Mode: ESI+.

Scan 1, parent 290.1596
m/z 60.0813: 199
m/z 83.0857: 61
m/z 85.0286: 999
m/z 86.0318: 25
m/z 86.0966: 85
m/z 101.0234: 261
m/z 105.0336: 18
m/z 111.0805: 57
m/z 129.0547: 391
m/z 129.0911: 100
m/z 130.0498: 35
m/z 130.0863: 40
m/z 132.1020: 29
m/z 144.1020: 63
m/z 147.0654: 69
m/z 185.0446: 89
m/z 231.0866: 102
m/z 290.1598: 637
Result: Level 3: CAR 6:1;O2 | C13H23NO6 | [M+H]+. Eluted at 1.6 min.
Peak formulas, by exact mass: 290.1598 C13H24NO6+ (precursor); 231.0866 C10H15O6+ (C3H9N lost); 147.0654 C6H11O4+; 144.1020 C7H14NO2+; 129.0911 C7H13O2+; 129.0547 C6H9O3+; 111.0805 C7H11O+; 101.0234 C4H5O3+; 86.0966 C5H12N+; 85.0286 C4H5O2+; 83.0857 C6H11+; 60.0813 C3H10N+

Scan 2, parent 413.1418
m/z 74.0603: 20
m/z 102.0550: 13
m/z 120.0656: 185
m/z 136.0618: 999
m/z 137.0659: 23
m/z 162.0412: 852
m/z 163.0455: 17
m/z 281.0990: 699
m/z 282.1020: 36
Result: Putatively N6-Threonylcarbamoyladenosine (C15H20N6O8, [M+H]+): CC(O)C(NC(=O)Nc1ncnc2c1ncn2C1OC(CO)C(O)C1O)C(=O)O. Class: Purine nucleosides. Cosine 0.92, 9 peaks. Eluted at 1.6 min.
Peak formulas, by exact mass: 281.0990 C10H13N6O4+ from *n1cnc2c(NC(=O)NC(C(=O)O)C(C)O)ncnc21; 162.0412 C6H4N5O+; 136.0618 C5H6N5+ protonated adenine; 120.0656 C4H10NO3+ from *NC(C(=O)O)C(C)O; 102.0550 C4H8NO2+; 74.0603 C3H8NO+

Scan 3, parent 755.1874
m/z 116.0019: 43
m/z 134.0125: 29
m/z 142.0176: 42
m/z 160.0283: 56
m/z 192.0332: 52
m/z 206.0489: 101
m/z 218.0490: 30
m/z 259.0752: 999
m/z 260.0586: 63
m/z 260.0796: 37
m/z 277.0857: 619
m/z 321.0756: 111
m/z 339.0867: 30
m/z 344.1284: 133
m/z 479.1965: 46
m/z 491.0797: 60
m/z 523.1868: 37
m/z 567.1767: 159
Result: Unknown. Eluted at 1.6 min.

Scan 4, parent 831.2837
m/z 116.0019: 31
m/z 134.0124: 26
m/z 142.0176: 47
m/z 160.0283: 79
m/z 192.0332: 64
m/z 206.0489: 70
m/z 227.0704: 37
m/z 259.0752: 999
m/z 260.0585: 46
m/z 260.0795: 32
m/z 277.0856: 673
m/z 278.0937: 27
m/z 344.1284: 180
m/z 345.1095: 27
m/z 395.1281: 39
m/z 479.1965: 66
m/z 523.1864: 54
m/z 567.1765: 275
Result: Unassigned. Eluted at 1.6 min.

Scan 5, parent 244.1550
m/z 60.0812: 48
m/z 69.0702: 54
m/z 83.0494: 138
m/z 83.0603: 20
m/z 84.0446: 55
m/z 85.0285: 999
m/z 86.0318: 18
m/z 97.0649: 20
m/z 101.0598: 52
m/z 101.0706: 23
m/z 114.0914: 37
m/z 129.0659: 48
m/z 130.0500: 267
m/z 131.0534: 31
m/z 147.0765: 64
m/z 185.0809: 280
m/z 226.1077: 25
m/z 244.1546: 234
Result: acylcarnitine; CAR 5:1; C12H21NO4; [M+H]+. Eluted at 1.6 min.
Peak formulas, by exact mass: 244.1546 C12H22NO4+ (precursor); 185.0809 C9H13O4+ (C3H9N lost); 130.0500 C5H8NO3+; 101.0598 C5H9O2+; 85.0285 C4H5O2+; 84.0446 C4H6NO+; 83.0494 C5H7O+; 69.0702 C5H9+; 60.0812 C3H10N+

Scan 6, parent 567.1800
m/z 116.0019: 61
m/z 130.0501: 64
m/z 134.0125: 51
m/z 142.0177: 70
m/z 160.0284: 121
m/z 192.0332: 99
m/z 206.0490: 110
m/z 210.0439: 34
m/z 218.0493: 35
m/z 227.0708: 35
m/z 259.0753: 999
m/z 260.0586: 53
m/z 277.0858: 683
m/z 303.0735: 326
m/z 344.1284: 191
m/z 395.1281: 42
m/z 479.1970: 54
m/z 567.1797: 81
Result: Unassigned. Eluted at 1.6 min.

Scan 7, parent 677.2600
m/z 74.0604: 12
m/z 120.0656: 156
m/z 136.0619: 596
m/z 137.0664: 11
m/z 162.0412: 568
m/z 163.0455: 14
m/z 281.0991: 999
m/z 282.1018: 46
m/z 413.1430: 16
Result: Not annotated. Eluted at 1.7 min.

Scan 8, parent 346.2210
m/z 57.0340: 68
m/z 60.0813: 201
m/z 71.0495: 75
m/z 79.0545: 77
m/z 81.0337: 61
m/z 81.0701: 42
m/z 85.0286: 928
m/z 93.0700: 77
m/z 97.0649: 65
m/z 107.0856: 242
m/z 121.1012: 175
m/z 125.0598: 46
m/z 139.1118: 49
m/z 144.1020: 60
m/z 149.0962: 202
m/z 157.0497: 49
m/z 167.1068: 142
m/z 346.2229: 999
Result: acylcarnitine; CAR 10:1;O2; C17H31NO6; [M+H]+. Eluted at 1.7 min.
Peak formulas, by exact mass: 346.2229 C17H32NO6+ (precursor); 167.1068 C10H15O2+; 157.0497 C7H9O4+; 149.0962 C10H13O+; 144.1020 C7H14NO2+; 139.1118 C9H15O+; 125.0598 C7H9O2+; 121.1012 C9H13+; 107.0856 C8H11+; 97.0649 C6H9O+; 93.0700 C7H9+; 85.0286 C4H5O2+; 81.0701 C6H9+; 81.0337 C5H5O+; 79.0545 C6H7+; 71.0495 C4H7O+; 60.0813 C3H10N+; 57.0340 C3H5O+

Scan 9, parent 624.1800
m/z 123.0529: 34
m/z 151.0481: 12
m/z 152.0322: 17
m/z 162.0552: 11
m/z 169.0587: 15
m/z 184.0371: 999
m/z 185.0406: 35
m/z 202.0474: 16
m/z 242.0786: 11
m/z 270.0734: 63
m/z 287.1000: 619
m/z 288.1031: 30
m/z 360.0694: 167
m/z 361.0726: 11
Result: No annotation. Eluted at 1.7 min.

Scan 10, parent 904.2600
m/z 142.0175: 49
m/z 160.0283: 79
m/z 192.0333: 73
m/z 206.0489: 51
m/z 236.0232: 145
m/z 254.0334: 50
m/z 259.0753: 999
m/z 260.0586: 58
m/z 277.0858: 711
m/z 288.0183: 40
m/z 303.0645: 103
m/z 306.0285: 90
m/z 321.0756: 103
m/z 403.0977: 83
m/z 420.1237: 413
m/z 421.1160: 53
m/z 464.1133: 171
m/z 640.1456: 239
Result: Not annotated. Eluted at 1.8 min.

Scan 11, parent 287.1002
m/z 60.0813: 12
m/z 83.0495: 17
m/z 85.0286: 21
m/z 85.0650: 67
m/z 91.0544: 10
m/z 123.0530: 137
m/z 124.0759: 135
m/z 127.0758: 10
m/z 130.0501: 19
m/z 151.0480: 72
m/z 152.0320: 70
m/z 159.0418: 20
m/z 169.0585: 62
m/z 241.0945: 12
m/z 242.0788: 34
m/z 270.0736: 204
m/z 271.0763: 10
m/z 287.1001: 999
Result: C13H16N2O4, seen as [M+Na]+; assigned to Phenylacetylglutamine, NC(=O)CCC(NC(=O)Cc1ccccc1)C(=O)O. Likely class: Carboxylic acids and derivatives. Eluted at 1.8 min.
Peak formulas, by exact mass: 287.1001 C13H16N2NaO4+ (precursor); 270.0736 C13H13NNaO4+ (NH3 lost); 242.0788 C12H13NNaO3+ (CH3NO lost); 241.0945 C12H14N2NaO2+ (CH2O2 lost); 169.0585 C5H10N2NaO3+; 159.0418 C8H8NaO2+; 152.0320 C5H7NNaO3+; 151.0480 C5H8N2NaO2+; 130.0501 C5H8NO3+ from *C(CCC(N)=O)C(=O)O; 127.0758 C7H11O2+; 124.0759 C7H10NO+; 123.0530 C4H8N2NaO+; 91.0544 C7H7+ benzyl/tropylium; 85.0650 C5H9O+; 85.0286 C4H5O2+; 83.0495 C5H7O+; 60.0813 C3H10N+
Possible structures for C13H16N2O4 [M+Na]+ (probability): Phenylacetylglutamine, NC(=O)CCC(NC(=O)Cc1ccccc1)C(=O)O: 0.91; none of these: 0.09

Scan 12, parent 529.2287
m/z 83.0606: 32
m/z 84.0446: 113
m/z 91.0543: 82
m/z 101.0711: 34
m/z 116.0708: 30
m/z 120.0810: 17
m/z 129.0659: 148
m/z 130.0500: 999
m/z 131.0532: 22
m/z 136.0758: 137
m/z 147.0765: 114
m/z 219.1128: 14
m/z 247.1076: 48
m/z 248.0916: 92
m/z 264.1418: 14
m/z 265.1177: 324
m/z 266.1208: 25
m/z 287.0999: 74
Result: Ion formula C26H33N4O8+; adduct and structure open. Likely class: Carboxylic acids and derivatives. Eluted at 1.8 min.
Peak formulas, by exact mass: 287.0999 C10H15N4O6+; 265.1177 C13H17N2O4+; 248.0916 C13H14NO4+; 247.1076 C13H15N2O3+; 147.0765 C5H11N2O3+; 136.0758 C8H10NO+; 130.0500 C5H8NO3+; 129.0659 C5H9N2O2+; 91.0543 C7H7+; 84.0446 C4H6NO+
Possible structures for C13H16N2O4 [2M+H]+ (probability): Phenylacetylglutamine, NC(=O)CCC(NC(=O)Cc1ccccc1)C(=O)O: 0.30; none of these: 0.70

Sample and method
Source: Homo sapiens
MS platform: Q Exactive
Method: C18 positive ESI, Q Exactive
Clinical group: healthy
Extract: methanol
Material: urine
Title: Amerindians UrbanizationGradient
MassIVE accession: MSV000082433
